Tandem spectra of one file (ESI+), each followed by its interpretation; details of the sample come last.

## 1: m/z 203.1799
91.055 <28.7> <C7H7+>
95.086 <33.9> <C7H11+>
105.070 <100.0> <C8H9+>
107.086 <27.3> <C8H11+>
109.102 <26.6> <C8H13+>
119.086 <86.2> <C9H11+>
133.101 <45.0> <C10H13+>
145.102 <30.9> <C11H13+>
147.117 <65.5> <C11H15+>
161.133 <28.3> <C12H17+>
Composition C15H23+; not identified further. Estimated probability 1.00. tR 334 s.

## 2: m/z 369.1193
119.049 <17.5> <C8H7O+>
131.048 <32.6>
147.043 <37.8>
157.037 <10.3>
175.040 <95.0> <C10H7O3+>
207.066 <100.0> <C11H11O4+>
208.069 <14.3>
223.028 <14.3>
241.038 <23.4>
367.206 <14.6>
Composition C17H21O9+; not identified further. Estimated probability 0.91. tR 271 s.

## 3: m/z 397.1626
201.053 <11.6> <C10H10NaO3+>
216.076 <100.0> <C11H13NaO3+•>
217.081 <9.9>
397.162 <34.6> <C21H26NaO6+ (precursor)>
Neutral formula C21H26O6 ([M+Na]+); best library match 4-[2-(2,6-dimethoxy-4-prop-2-enylphenoxy)-1-hydroxypropyl]-2-methoxyphenol, SMILES C=CCc1cc(OC)c(OC(C)C(O)c2ccc(O)c(OC)c2)c(OC)c1. tR 371 s.

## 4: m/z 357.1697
105.070 <9.5> <C8H9+>
118.042 <17.5> <C8H6O+•>
124.052 <9.6>
133.065 <35.0> <C9H9O+>
135.081 <9.5> <C9H11O+>
150.067 <21.9> <C9H10O2+•>
161.059 <8.6> <C10H9O2+>
165.091 <41.5> <C10H13O2+>
193.086 <100.0> <C11H13O3+>
194.089 <9.5>
Neutral formula C21H26O6 ([M+H-H2O]+); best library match 4-[2-(2,6-dimethoxy-4-prop-2-enylphenoxy)-1-hydroxypropyl]-2-methoxyphenol, SMILES C=CCc1cc(OC)c(OC(C)C(O)c2ccc(O)c(OC)c2)c(OC)c1. tR 372 s.

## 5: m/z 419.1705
145.065 <34.0> <C10H9O+>
167.070 <51.5> <C9H11O3+>
173.060 <100.0> <C11H9O2+>
190.063 <36.6> <C11H10O3+•>
203.071 <20.1> <C12H11O3+>
205.086 <98.2> <C12H13O3+>
217.086 <77.7> <C13H13O3+>
235.097 <14.4> <C13H15O4+>
315.087 <32.0> <C17H15O6+>
330.110 <29.6> <C18H18O6+•>
Tentative: syringaresinol (C22H26O8, [M+H]+), COc1cc(C2OCC3C(c4cc(OC)c(O)c(OC)c4)OCC23)cc(OC)c1O, or a close isomer. tR 277 s.

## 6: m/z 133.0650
77.040 <12.5> <C6H5+>
79.055 <9.7> <C6H7+>
91.055 <7.2> <C7H7+>
95.049 <14.2> <C6H7O+>
103.054 <34.2> <C8H7+>
105.045 <33.6>
105.070 <11.9> <C8H9+>
115.055 <100.0> <C9H7+>
116.058 <13.1>
133.065 <4.9> <C9H9O+ (precursor)>
Composition C9H9O+; not identified further. Estimated probability 0.99. tR 282 s.
Candidates for C9H8O [M+H]+, with the chance of each: 2H-1-Benzopyran, C1=Cc2ccccc2OC1 (0.17); 4-prop-2-ynylphenol, C#CCc1ccc(O)cc1 (0.08); something else (0.75)

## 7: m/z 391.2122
159.117 <59.3> <C12H15+>
165.091 <77.9> <C10H13O2+>
187.112 <100.0> <C13H15O+>
189.127 <71.1> <C13H17O+>
205.122 <63.4> <C13H17O2+>
213.128 <91.7> <C15H17O+>
271.169 <56.8> <C18H23O2+>
285.185 <96.9> <C19H25O2+>
313.180 <85.2> <C20H25O3+>
331.191 <77.6> <C20H27O4+>
Composition C22H31O6+; not identified further. Estimated probability 0.96. tR 259 s.

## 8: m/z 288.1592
115.054 <14.2> <C9H7+>
137.060 <31.7> <C8H9O2+>
143.050 <12.9> <C10H7O+>
160.052 <8.3>
171.044 <19.3> <C11H7O2+>
175.076 <8.7> <C11H11O2+>
188.048 <7.6>
203.071 <100.0> <C12H11O3+>
204.073 <17.0>
288.160 <8.7> <C17H22NO3+ (precursor)>
Composition C17H22NO3+; not identified further. Estimated probability 1.00. tR 319 s.

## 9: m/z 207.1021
79.054 <6.7> <C6H7+>
91.054 <8.0> <C7H7+>
103.056 <10.8>
105.070 <40.4> <C8H9+>
115.054 <100.0> <C9H7+>
116.059 <8.4>
129.020 <8.2>
133.065 <81.2> <C9H9O+>
134.068 <5.5>
147.044 <8.7> <C9H7O2+>
C12H15O3+; most likely C12H14O3 as [M+H]+. No structure assigned. Estimated probability 0.95. tR 287 s.
Candidates for C12H14O3 [M+H]+, with the chance of each: Ethyl methylphenylglycidate, CCOC(=O)C1OC1(C)c1ccccc1 (0.37); ethyl 2-oxo-4-phenylbutanoate, CCOC(=O)C(=O)CCc1ccccc1 (0.06); something else (0.57)

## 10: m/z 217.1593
105.070 <15.5> <C8H9+>
119.085 <13.6> <C9H11+>
121.065 <15.8> <C8H9O+>
133.102 <10.6> <C10H13+>
135.081 <11.7> <C9H11O+>
145.101 <15.7> <C11H13+>
159.117 <16.5> <C12H15+>
201.130 <19.3>
202.135 <31.8> <C14H18O+•>
217.159 <100.0> <C15H21O+ (precursor)>
Composition C15H21O+; not identified further. Estimated probability 0.98. tR 375 s.
Candidates for C15H20O [M+H]+, with the chance of each: Atractylon, C=C1CCCC2(C)Cc3occ(C)c3CC12 (0.15); something else (0.85)

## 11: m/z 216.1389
103.055 <48.8> <C8H7+>
104.056 <10.9>
105.068 <8.2>
119.083 <10.0>
128.063 <7.8>
131.049 <100.0> <C9H7O+>
133.102 <9.8> <C10H13+>
145.101 <17.3> <C11H13+>
159.118 <8.0>
216.137 <18.9> <C14H18NO+ (precursor)>
Composition C14H18NO+; not identified further. Class: Cinnamic acids and derivatives. Estimated probability 1.00. tR 336 s.

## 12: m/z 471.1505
145.027 <15.3>
147.045 <4.3> <C9H7O2+>
177.055 <100.0> <C10H9O3+>
178.058 <11.0>
195.065 <5.6> <C10H11O4+>
287.128 <8.3> <C17H19O4+>
339.113 <4.0>
Composition C21H27O12+; not identified further. Class: Cinnamic acids and derivatives. Estimated probability 1.00. tR 266 s.

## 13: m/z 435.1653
107.049 <4.1> <C7H7O+>
153.055 <4.0> <C8H9O3+>
167.070 <30.9> <C9H11O3+>
181.050 <100.0> <C9H9O4+>
182.054 <10.0>
187.076 <8.1> <C12H11O2+>
201.053 <5.1>
233.081 <20.8> <C13H13O4+>
387.144 <4.6> <C21H23O7+>
417.154 <4.2> <C22H25O8+>
C22H27O9+; most likely C22H26O9 as [M+H]+. No structure assigned. Class: Furanoid lignans. Estimated probability 0.96. tR 254 s.
Candidates for C22H26O9 [M+H]+, with the chance of each: Ciwujiatone, COc1cc(C(=O)C2COC(c3cc(OC)c(O)c(OC)c3)C2CO)cc(OC)c1O (0.45); COc1cc(C2OCC3C2COC3(O)c2cc(OC)c(O)c(OC)c2)cc(OC)c1O (in silico) (0.03); something else (0.52)

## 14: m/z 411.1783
176.045 <4.1>
201.052 <9.8> <C10H10NaO3+>
216.076 <100.0> <C11H13NaO3+•>
217.080 <12.8>
411.179 <37.9> <C22H28NaO6+ (precursor)>
C22H28NaO6+; most likely C22H28O6 as [M+Na]+. No structure assigned. Estimated probability 0.98. tR 398 s.
Candidates for C22H28O6 [M+Na]+, with the chance of each: C=CCc1cc(OC)c(OC(C)C(O)c2ccc(OC)c(OC)c2)c(OC)c1 (0.30); C=CCc1cc(OC)c(OC(C)C(OC)c2ccc(O)c(OC)c2)c(OC)c1 (0.19); something else (0.51)

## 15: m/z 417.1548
145.064 <4.3>
167.070 <100.0> <C9H11O3+>
168.074 <9.9>
173.060 <21.7> <C11H9O2+>
181.050 <24.6> <C9H9O4+>
205.086 <5.9> <C12H13O3+>
233.081 <5.2> <C13H13O4+>
387.145 <8.3> <C21H23O7+>
417.156 <6.6> <C22H25O8+ (precursor)>
Composition C22H25O8+; not identified further. Estimated probability 0.99. tR 254 s.
Candidates for C22H26O9 [M+H-H2O]+, with the chance of each: Ciwujiatone, COc1cc(C(=O)C2COC(c3cc(OC)c(O)c(OC)c3)C2CO)cc(OC)c1O (0.34); something else (0.66)

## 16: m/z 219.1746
105.070 <100.0> <C8H9+>
121.064 <90.6> <C8H9O+>
133.101 <54.9> <C10H13+>
135.080 <67.4> <C9H11O+>
145.065 <54.5>
145.101 <50.7> <C11H13+>
146.073 <58.0>
159.118 <57.3> <C12H15+>
161.096 <76.4> <C11H13O+>
175.112 <46.8> <C12H15O+>
Composition C15H23O+; not identified further. Estimated probability 1.00. tR 374 s.

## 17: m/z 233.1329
91.055 <35.5> <C7H7+>
117.071 <18.9> <C9H9+>
155.086 <16.9> <C12H11+>
178.078 <26.3> <C14H10+•>
191.086 <100.0> <C15H11+>
192.090 <14.7>
203.085 <17.5>
204.092 <19.4>
205.101 <29.0> <C16H13+>
218.109 <16.2> <C17H14+•>
Composition C18H17+; not identified further. Estimated probability 1.00. tR 257 s.

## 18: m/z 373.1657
105.070 <15.6> <C8H9+>
118.042 <16.8> <C8H6O+•>
133.065 <37.8> <C9H9O+>
147.043 <10.4>
150.067 <18.2> <C9H10O2+•>
151.075 <54.1> <C9H11O2+>
165.092 <32.3> <C10H13O2+>
179.071 <11.5> <C10H11O3+>
193.086 <100.0> <C11H13O3+>
194.089 <13.5>
Composition C21H25O6+; not identified further. Estimated probability 0.99. tR 377 s.

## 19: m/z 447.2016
181.086 <83.8> <C10H13O3+>
188.083 <30.3> <C12H12O2+•>
202.099 <14.9> <C13H14O2+•>
204.079 <65.9> <C12H12O3+•>
219.102 <100.0> <C13H15O3+>
220.106 <16.3>
231.102 <52.8> <C14H15O3+>
343.120 <23.5>
358.140 <22.8>
365.138 <15.8> <C22H21O5+>
Level 2: epiyangambin | C24H30O8 | [M+H]+ | COc1cc(C2OCC3C(c4cc(OC)c(OC)c(OC)c4)OCC23)cc(OC)c1OC. tR 351 s.

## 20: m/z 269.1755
99.045 <100.0> <C5H7O2+>
105.069 <12.3>
107.085 <16.3> <C8H11+>
109.100 <12.7>
131.084 <14.5>
133.101 <32.1> <C10H13+>
145.101 <17.3> <C11H13+>
147.116 <15.1> <C11H15+>
173.131 <17.0>
175.112 <11.4> <C12H15O+>
Composition C15H25O4+; not identified further. Estimated probability 0.97. tR 296 s.

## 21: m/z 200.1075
106.066 <13.4> <C7H8N+>
107.074 <14.9> <C7H9N+•>
108.045 <14.9> <C6H6NO+>
109.053 <100.0> <C6H7NO+•>
110.057 <6.2>
156.082 <9.6> <C11H10N+>
180.080 <9.4>
185.085 <8.7>
198.093 <8.5>
200.107 <37.3> <C13H14NO+ (precursor)>
C13H14NO+; most likely C13H13NO as [M+H]+. No structure assigned. Estimated probability 0.95. tR 336 s.

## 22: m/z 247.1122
91.054 <78.9> <C7H7+>
115.055 <91.7> <C9H7+>
117.070 <100.0> <C9H9+>
141.070 <81.2> <C11H9+>
178.077 <16.8>
191.086 <24.8> <C15H11+>
203.085 <40.6> <C16H11+>
204.093 <77.5> <C16H12+•>
228.092 <50.9>
229.101 <40.7> <C18H13+>
Composition C18H15O+; not identified further. Estimated probability 1.00. tR 373 s.

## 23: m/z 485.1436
117.034 <8.6> <C8H5O+>
119.053 <4.8>
137.061 <7.1>
145.028 <29.9> <C9H5O2+>
147.044 <65.3> <C9H7O2+>
148.047 <11.6>
149.060 <5.1> <C9H9O2+>
177.054 <100.0> <C10H9O3+>
178.060 <6.5>
325.090 <5.0>
Composition C25H25O10+; not identified further. Class: Cinnamic acids and derivatives. Estimated probability 1.00. tR 302 s.

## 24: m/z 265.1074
115.054 <29.5> <C9H7+>
117.070 <31.7> <C9H9+>
145.065 <100.0> <C10H9O+>
155.060 <32.4>
156.058 <26.8> <C11H8O+•>
173.060 <70.1> <C11H9O2+>
190.062 <92.4> <C11H10O3+•>
191.066 <12.4>
205.086 <12.5> <C12H13O3+>
217.087 <41.5> <C13H13O3+>
Composition C14H17O5+; not identified further. Estimated probability 0.97. tR 279 s.
Candidates, with the chance of each: COC(=O)C=CC=Cc1cc(OC)c(O)c(OC)c1 as [M+H]+ (0.06); COc1cc(C2OCC3C(O)OCC23)cc(OC)c1O as [M+H-H2O]+ (0.05); something else (0.89)

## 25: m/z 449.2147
343.188 <21.0> <C19H28NaO4+>
344.192 <4.4>
353.172 <8.8>
371.184 <13.3> <C20H28NaO5+>
372.186 <3.3>
389.194 <9.3> <C20H30NaO6+>
413.193 <8.2>
431.204 <42.9> <C22H32NaO7+>
432.207 <11.2>
449.215 <100.0> <C22H34NaO8+ (precursor)>
C22H34NaO8+; most likely C22H34O8 as [M+Na]+. No structure assigned. Estimated probability 0.97. tR 258 s.

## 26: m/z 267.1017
105.034 <100.0> <C7H5O+>
106.038 <5.0>
115.055 <11.1> <C9H7+>
143.048 <10.4>
178.079 <7.1>
193.100 <5.1>
221.097 <8.9> <C16H13O+>
249.094 <4.1>
Composition C17H15O3+; not identified further. Estimated probability 0.96. tR 300 s.

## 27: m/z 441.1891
201.052 <11.2> <C10H10NaO3+>
216.076 <100.0> <C11H13NaO3+•>
217.080 <18.3>
441.189 <40.0> <C23H30NaO7+ (precursor)>
Neutral formula C23H30O7 ([M+Na]+); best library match 2-(4-Allyl-2,6-dimethoxyphenoxy)-1-(3,4,5-trimethoxyphenyl)-1-propanol, SMILES C=CCc1cc(OC)c(OC(C)C(O)c2cc(OC)c(OC)c(OC)c2)c(OC)c1. tR 400 s.

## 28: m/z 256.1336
91.055 <13.2> <C7H7+>
95.050 <6.3>
105.035 <100.0> <C7H5O+>
106.037 <6.9>
115.054 <5.1> <C9H7+>
117.071 <13.9> <C9H9+>
154.065 <4.2> <C11H8N+>
172.075 <8.8> <C11H10NO+>
Tentative composition C16H18NO2+. This ion alone may not settle the call. Estimated probability 0.77. tR 285 s.

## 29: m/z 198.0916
152.062 <6.5>
153.069 <6.2>
154.066 <23.1> <C11H8N+>
155.062 <16.6>
156.081 <88.9> <C11H10N+>
157.085 <8.8>
172.075 <16.5> <C11H10NO+>
180.081 <100.0> <C13H10N+>
181.085 <13.3>
198.092 <82.9> <C13H12NO+ (precursor)>
C13H12NO+; most likely C13H11NO as [M+H]+. No structure assigned. Estimated probability 0.99. tR 332 s.
Candidates for C13H11NO [M+H]+, with the chance of each: 1-(6-phenyl-2-pyridinyl)ethanone, CC(=O)c1cccc(-c2ccccc2)n1 (0.06); 1-(5-phenyl-2-pyridinyl)ethanone, CC(=O)c1ccc(-c2ccccc2)cn1 (0.04); something else (0.90)

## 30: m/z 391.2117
163.076 <65.4> <C10H11O2+>
165.091 <97.4> <C10H13O2+>
187.112 <95.1> <C13H15O+>
189.127 <62.5> <C13H17O+>
205.122 <65.8> <C13H17O2+>
213.128 <100.0> <C15H17O+>
227.142 <60.9>
285.185 <98.1> <C19H25O2+>
313.180 <87.9> <C20H25O3+>
331.192 <82.6> <C20H27O4+>
Composition C22H31O6+; not identified further. Estimated probability 0.96. tR 313 s.

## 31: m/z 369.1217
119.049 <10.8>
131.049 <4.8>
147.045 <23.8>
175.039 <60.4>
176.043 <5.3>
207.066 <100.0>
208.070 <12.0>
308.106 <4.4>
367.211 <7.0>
Unknown. tR 276 s.

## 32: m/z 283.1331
79.055 <10.0> <C6H7+>
91.055 <9.9> <C7H7+>
103.054 <10.8> <C8H7+>
105.070 <55.6> <C8H9+>
106.073 <4.4>
107.049 <8.6> <C7H7O+>
115.054 <49.8> <C9H7+>
133.065 <100.0> <C9H9O+>
134.068 <8.4>
201.054 <6.3> <C12H9O3+>
Composition C18H19O3+; not identified further. Estimated probability 0.98. tR 370 s.

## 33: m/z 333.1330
109.065 <4.3> <C7H9O+>
137.060 <45.6> <C8H9O2+>
139.075 <4.0> <C8H11O2+>
147.044 <30.1> <C9H7O2+>
155.071 <4.3> <C8H11O3+>
167.071 <100.0> <C9H11O3+>
168.074 <8.2>
Composition C18H21O6+; not identified further. Estimated probability 1.00. tR 312 s.

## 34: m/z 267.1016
91.054 <17.0> <C7H7+>
105.033 <9.6> <C7H5O+>
123.044 <100.0> <C7H7O2+>
128.062 <11.2> <C10H8+•>
129.071 <29.9> <C10H9+>
157.065 <14.9> <C11H9O+>
178.077 <9.8>
202.078 <11.6> <C16H10+•>
203.085 <18.8>
231.081 <8.7> <C17H11O+>
Composition C17H15O3+; not identified further. Estimated probability 0.99. tR 333 s.

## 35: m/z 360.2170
86.097 <27.7> <C5H12N+>
105.070 <12.5> <C8H9+>
115.056 <12.1>
123.054 <13.0>
131.050 <21.6> <C9H7O+>
135.044 <100.0> <C8H7O2+>
257.118 <12.7> <C16H17O3+>
285.078 <13.3>
313.073 <13.0>
360.221 <31.3> <C21H30NO4+ (precursor)>
Composition C21H30NO4+; not identified further. Class: Benzodioxoles. Estimated probability 1.00. tR 322 s.

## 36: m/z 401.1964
105.071 <8.3> <C8H9+>
118.041 <10.9> <C8H6O+•>
133.065 <23.6> <C9H9O+>
150.067 <14.3> <C9H10O2+•>
161.061 <9.0> <C10H9O2+>
165.091 <27.5> <C10H13O2+>
192.078 <5.7>
193.086 <100.0> <C11H13O3+>
194.089 <11.3>
208.110 <19.7> <C12H16O3+•>
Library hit: 2-(4-Allyl-2,6-dimethoxyphenoxy)-1-(3,4,5-trimethoxyphenyl)-1-propanol; C23H30O7; [M+H-H2O]+; C=CCc1cc(OC)c(OC(C)C(O)c2cc(OC)c(OC)c(OC)c2)c(OC)c1. tR 400 s.

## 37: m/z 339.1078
117.034 <10.2> <C8H5O+>
123.055 <10.3>
133.066 <8.3> <C9H9O+>
137.061 <28.8> <C8H9O2+>
145.029 <58.7> <C9H5O2+>
149.060 <9.6> <C9H9O2+>
177.055 <100.0> <C10H9O3+>
178.058 <8.7>
248.082 <6.9>
251.107 <16.6>
Composition C16H19O8+; not identified further. Estimated probability 0.98. tR 263 s.

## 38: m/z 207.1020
103.054 <13.2> <C8H7+>
105.071 <30.9> <C8H9+>
115.054 <100.0> <C9H7+>
116.058 <7.1>
120.017 <8.9>
129.020 <17.5>
133.065 <98.6> <C9H9O+>
138.026 <7.3>
147.043 <18.1>
193.034 <13.7>
C12H15O3+; most likely C12H14O3 as [M+H]+. No structure assigned. Estimated probability 0.94. tR 264 s.
Candidates for C12H14O3 [M+H]+, with the chance of each: Ethyl methylphenylglycidate, CCOC(=O)C1OC1(C)c1ccccc1 (0.37); ethyl 2-oxo-4-phenylbutanoate, CCOC(=O)C(=O)CCc1ccccc1 (0.06); something else (0.57)

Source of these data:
Source given for the study: food metagenome
MS platform: maXis
Method: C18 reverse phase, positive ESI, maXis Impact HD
Material: food
Extract: ethanol-water
Project: GFOP - Food - Plate1-26;28
Keywords: Food, Global FoodOmics, GFOP, Beverage
